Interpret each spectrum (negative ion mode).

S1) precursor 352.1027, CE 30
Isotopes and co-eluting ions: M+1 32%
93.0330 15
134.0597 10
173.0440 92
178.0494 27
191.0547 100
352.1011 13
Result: Ion formula C16H18NO8-; adduct and structure open. Class: Organooxygen compounds. (p = 1.00). Eluted at 493 s.
Fragment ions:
93.0330 C6H5O-
134.0597 C8H8NO-
173.0440 C7H9O5-
178.0494 C9H8NO3-
191.0547 C7H11O6-
352.1011 C16H18NO8- (precursor)

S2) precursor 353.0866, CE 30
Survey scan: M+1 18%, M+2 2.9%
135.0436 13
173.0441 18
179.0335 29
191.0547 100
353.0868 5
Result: Level 2: Chlorogenic Acid | C16H18O9 | [M-H]- | O=C(C=Cc1ccc(O)c(O)c1)OC1CC(O)(C(=O)O)CC(O)C1O The isomer Cryptochlorogenic acid (O=C(C=Cc1ccc(O)c(O)c1)OC1C(O)CC(O)(C(=O)O)CC1O) fits about as well. (Organic oxygen compounds > Organooxygen compounds). Eluted at 494 s.
Fragment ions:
135.0436 C8H7O2-
173.0441 C7H9O5-
179.0335 C9H7O4-
191.0547 C7H11O6-
353.0868 C16H17O9- (precursor)

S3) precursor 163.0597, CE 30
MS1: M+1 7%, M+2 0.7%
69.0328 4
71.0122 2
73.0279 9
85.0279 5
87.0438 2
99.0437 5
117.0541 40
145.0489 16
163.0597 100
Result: Ion formula C6H11O5-; adduct and structure open. (p = 1.00). Eluted at 494 s.
Fragment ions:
71.0122 C3H3O2-
73.0279 C3H5O2-
85.0279 C4H5O2-
87.0438 C4H7O2-
99.0437 C5H7O2-
117.0541 C5H9O3-
145.0489 C6H9O4-
163.0597 C6H11O5- (precursor)

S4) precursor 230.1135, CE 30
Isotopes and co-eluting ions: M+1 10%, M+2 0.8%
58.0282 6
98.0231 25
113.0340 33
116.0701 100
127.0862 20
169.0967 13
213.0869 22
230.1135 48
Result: Ion formula C9H16N3O4-; adduct and structure open. Class: Carboxylic acids and derivatives. (p = 1.00). Eluted at 494 s.
Fragment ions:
58.0282 C2H4NO-
98.0231 C4H4NO2-
113.0340 C4H5N2O2-
116.0701 C5H10NO2-
127.0862 C6H11N2O-
169.0967 C8H13N2O2-
213.0869 C9H13N2O4-
230.1135 C9H16N3O4- (precursor)

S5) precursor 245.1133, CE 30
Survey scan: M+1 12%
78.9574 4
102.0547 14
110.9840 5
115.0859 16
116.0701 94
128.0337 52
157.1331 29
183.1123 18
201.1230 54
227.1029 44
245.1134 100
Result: Val-Glu, C10H18N2O5, [M-H]-, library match (level 2). SMILES CC(C)C(N)C(=O)NC(CCC(=O)O)C(=O)O. (Organic acids and derivatives / Carboxylic acids and derivatives). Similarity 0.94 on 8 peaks. Eluted at 504 s.
Fragment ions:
102.0547 C4H8NO2-
115.0859 C5H11N2O- from *NC(=O)C(N)C(C)C
116.0701 C5H10NO2-
128.0337 C5H6NO3-
157.1331 C8H17N2O-
183.1123 C9H15N2O2-
201.1230 C9H17N2O3-
227.1029 C10H15N2O4-
245.1134 C10H17N2O5- (precursor)

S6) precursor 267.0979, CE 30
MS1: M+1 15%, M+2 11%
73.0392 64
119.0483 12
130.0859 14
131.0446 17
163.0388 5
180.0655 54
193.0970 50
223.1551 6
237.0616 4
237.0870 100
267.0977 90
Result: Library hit: Ser-Tyr; C12H16N2O5; [M-H]-; NC(CO)C(=O)NC(Cc1ccc(O)cc1)C(=O)O. Class: Carboxylic acids and derivatives. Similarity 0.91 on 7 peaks. Eluted at 505 s.
Fragment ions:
73.0392 C2H5N2O-
119.0483 C8H7O-
131.0446 C4H7N2O3-
163.0388 C9H7O3- from *C(Cc1ccc(O)cc1)C(=O)O
180.0655 C9H10NO3- from *NC(Cc1ccc(O)cc1)C(=O)O
193.0970 C10H13N2O2-
237.0870 C11H13N2O4-
267.0977 C12H15N2O5- (precursor)

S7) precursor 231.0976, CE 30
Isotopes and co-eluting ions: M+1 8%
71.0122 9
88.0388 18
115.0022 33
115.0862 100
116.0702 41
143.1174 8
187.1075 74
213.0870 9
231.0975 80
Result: Ion formula C9H15N2O5-; adduct and structure open. Class: Carboxylic acids and derivatives. (p = 1.00). Eluted at 506 s.
Fragment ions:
71.0122 C3H3O2-
88.0388 C3H6NO2-
115.0022 C4H3O4-
115.0862 C5H11N2O-
116.0702 C5H10NO2-
143.1174 C7H15N2O-
187.1075 C8H15N2O3-
213.0870 C9H13N2O4-
231.0975 C9H15N2O5- (precursor)

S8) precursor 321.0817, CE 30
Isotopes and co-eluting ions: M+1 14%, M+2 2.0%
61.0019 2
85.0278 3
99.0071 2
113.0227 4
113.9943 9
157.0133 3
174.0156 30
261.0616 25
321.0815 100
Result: Ion formula C12H17O10-; adduct and structure open. (p = 0.98). Eluted at 508 s.
Fragment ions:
85.0278 C4H5O2-
99.0071 C4H3O3-
113.0227 C5H5O3-
113.9943 C4H2O4-•
157.0133 C6H5O5-
174.0156 C6H6O6-•
321.0815 C12H17O10- (precursor)

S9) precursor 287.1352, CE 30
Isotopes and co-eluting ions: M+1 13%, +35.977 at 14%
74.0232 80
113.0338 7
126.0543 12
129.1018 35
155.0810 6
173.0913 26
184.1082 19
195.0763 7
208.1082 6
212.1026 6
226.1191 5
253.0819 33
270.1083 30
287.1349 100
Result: Ion formula C11H19N4O5-; adduct and structure open. May be an in-source fragment. (p = 1.00). Eluted at 512 s.
Fragment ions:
74.0232 C2H4NO2-
113.0338 C4H5N2O2-
126.0543 C6H8NO2-
129.1018 C6H13N2O-
155.0810 C7H11N2O2-
173.0913 C7H13N2O3-
184.1082 C8H14N3O2-
195.0763 C9H11N2O3-
208.1082 C10H14N3O2-
212.1026 C9H14N3O3-
270.1083 C11H16N3O5-
287.1349 C11H19N4O5- (precursor)

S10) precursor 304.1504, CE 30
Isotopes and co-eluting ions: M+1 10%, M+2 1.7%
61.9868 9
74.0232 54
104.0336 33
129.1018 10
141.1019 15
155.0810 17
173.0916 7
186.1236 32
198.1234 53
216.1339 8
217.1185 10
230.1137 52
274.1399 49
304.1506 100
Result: Ion formula C12H22N3O6-; adduct and structure open. Class: Polypeptides. (p = 1.00). Eluted at 517 s.
Fragment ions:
74.0232 C2H4NO2-
104.0336 C3H6NO3-
129.1018 C6H13N2O-
141.1019 C7H13N2O-
155.0810 C7H11N2O2-
173.0916 C7H13N2O3-
186.1236 C8H16N3O2-
198.1234 C9H16N3O2-
216.1339 C9H18N3O3-
217.1185 C9H17N2O4-
304.1506 C12H22N3O6- (precursor)

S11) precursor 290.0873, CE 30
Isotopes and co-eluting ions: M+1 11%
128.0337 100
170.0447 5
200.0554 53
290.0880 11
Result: Likely formula C11H17NO8 ([M-H]-, ion C11H16NO8-). Class: Carboxylic acids and derivatives. (p = 0.99). Eluted at 517 s.
Structure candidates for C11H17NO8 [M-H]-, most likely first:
N-Fructosyl pyroglutamate, O=C(O)C1CCC(=O)N1CC1(O)OC(CO)C(O)C1O (0.30)
O=C(O)C1CCC(=O)N1CC1(O)OCC(O)C(O)C1O (0.17)
O=C(CN1C(=O)CCC1C(=O)O)C(O)C(O)C(O)CO (0.05)
other (0.48)
Fragment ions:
128.0337 C5H6NO3-
170.0447 C7H8NO4-
200.0554 C8H10NO5-
290.0880 C11H16NO8- (precursor)

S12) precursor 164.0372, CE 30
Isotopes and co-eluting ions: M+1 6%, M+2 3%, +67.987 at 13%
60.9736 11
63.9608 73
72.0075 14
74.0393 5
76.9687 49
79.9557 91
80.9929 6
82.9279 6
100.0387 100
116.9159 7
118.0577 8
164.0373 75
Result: Level 2: Methionine sulfoxide | C5H11NO3S | [M-H]- | CS(=O)CCC(N)C(=O)O. Compound class: Organic acids and derivatives > Carboxylic acids and derivatives. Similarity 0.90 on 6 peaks. Eluted at 520 s.
Fragment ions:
72.0075 C2H2NO2-
76.9687 CHO2S-
100.0387 C4H6NO2- from *CCC(N)C(=O)O
164.0373 C5H10NO3S- (precursor)

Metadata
Organism or sample type: Homo sapiens
Instrument: Thermo Q Exactive Plus Orbitrap
Sample: material: jejunum lumen supernatant; method: HILIC, negative mode; time: time point 14; factor: Time point 14
Dataset: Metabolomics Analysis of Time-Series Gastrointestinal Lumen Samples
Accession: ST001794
